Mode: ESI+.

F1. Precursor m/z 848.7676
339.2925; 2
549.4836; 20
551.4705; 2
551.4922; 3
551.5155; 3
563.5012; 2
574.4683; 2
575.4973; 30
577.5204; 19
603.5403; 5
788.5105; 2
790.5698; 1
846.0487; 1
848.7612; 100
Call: triacylglycerol; TG 50:2; C53H98O6; [M+NH4]+. Sum composition; the individual chains are not resolved. Eluted at 801 s.
Fragment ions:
577.5204 C37H69O4+
563.5012 C36H67O4+
551.4705 C34H63O5+

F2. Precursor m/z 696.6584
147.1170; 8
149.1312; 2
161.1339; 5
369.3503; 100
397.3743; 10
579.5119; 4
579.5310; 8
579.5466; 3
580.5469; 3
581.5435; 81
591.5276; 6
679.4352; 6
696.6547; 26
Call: CE 20:1, C47H82O2, [M+NH4]+; cholesteryl ester by its class-specific fragments. Eluted at 683 s.
Fragment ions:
369.3503 C27H45+
147.1170 C11H15+

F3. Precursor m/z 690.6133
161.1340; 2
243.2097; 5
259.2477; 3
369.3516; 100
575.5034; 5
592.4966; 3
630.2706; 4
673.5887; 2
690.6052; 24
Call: cholesteryl ester; CE 20:4; C47H76O2; [M+NH4]+. Eluted at 808 s.
Fragment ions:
369.3516 C27H45+
243.2097 C18H27+

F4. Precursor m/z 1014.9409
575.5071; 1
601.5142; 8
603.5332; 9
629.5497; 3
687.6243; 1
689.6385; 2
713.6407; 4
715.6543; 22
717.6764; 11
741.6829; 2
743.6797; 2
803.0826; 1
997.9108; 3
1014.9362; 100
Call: [M+NH4]+ of TG 62:3, C65H120O6 (rule-based lipid annotation). Eluted at 700 s.
Fragment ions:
1014.9362 precursor
717.6764 C47H89O4+
629.5497 C41H73O4+
603.5332 C39H71O4+
575.5071 C37H67O4+

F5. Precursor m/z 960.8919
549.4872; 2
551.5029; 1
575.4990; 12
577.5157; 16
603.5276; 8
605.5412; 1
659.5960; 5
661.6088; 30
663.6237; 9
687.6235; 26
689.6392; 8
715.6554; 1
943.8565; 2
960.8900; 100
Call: triacylglycerol; TG 58:2; C61H114O6; [M+NH4]+. Eluted at 681 s.
Fragment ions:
960.8900 precursor
659.5960 C43H79O4+
549.4872 C35H65O4+

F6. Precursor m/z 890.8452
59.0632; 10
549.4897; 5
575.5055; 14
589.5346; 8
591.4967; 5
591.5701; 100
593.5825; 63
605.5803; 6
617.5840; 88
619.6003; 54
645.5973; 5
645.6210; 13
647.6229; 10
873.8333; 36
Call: Tentative composition C57H112NO5+. Eluted at 679 s.
Fragment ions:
873.8333 C57H109O5+ (NH3 lost)
645.6210 C43H81O3+
619.6003 C41H79O3+
617.5840 C41H77O3+
591.5701 C39H75O3+
549.4897 C35H65O4+

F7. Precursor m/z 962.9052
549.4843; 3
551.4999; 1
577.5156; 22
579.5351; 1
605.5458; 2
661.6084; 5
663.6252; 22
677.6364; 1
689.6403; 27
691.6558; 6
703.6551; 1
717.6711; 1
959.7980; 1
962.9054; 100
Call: triacylglycerol; TG 58:1; C61H116O6; [M+NH4]+. Sum composition; the individual chains are not resolved. Eluted at 699 s.

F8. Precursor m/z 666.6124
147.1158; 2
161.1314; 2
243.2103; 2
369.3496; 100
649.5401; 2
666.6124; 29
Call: Fragments are those of a cholesteryl ester. Mass fits CE 18:2, C45H76O2, as [M+NH4]+. The chain is known only by its carbons and double bonds. Eluted at 815 s.

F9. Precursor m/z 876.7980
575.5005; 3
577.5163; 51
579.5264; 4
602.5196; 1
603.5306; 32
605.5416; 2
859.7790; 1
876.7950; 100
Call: Lipid: TG 52:2 (C55H102O6, [M+NH4]+). Eluted at 783 s.

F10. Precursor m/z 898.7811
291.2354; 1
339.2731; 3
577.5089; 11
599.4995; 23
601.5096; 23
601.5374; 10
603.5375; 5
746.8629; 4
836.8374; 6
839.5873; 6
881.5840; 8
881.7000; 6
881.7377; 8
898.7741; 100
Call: The ion is best explained as C57H104NO6+. Eluted at 802 s.
Fragment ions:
603.5375 C39H71O4+
601.5096 C38H67NO4+•
577.5089 C36H67NO4+•

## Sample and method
Organism: Homo sapiens
Material: fasted plasma
Method: positive mode QTOF
Clinical group: bipolar disorder (type I)
Study: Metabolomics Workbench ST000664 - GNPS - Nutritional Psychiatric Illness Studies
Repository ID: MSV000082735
